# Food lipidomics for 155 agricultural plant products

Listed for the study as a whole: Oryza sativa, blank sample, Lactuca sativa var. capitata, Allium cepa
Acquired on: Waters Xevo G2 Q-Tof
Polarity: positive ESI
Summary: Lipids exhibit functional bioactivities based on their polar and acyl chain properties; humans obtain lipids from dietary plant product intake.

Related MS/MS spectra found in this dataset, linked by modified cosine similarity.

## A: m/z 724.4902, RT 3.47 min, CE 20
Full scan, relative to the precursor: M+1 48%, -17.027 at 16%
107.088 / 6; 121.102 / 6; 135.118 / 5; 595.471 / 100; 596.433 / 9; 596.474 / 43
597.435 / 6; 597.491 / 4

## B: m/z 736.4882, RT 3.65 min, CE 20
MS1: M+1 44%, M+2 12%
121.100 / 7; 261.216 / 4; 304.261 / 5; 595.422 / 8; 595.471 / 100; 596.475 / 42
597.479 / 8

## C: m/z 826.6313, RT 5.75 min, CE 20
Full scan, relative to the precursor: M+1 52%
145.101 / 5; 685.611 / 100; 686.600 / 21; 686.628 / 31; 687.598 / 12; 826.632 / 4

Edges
B = A +C (11.998)
C = B +C6H18 (90.143)

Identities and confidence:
B: Lipid: PE 36:6 (C41H70NO8P, [M+H]+). Only the total of carbons and double bonds is known.
A: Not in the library, but it fragments like PE 36:6 offset by -12.0000 = -C. Likely C40H70NO8P, observed as [M+H]+. The formula is firmer than the structure.
C: Fragments are those of a phosphatidylethanolamine. Mass fits PE 42:3, C47H88NO8P, as [M+H]+.
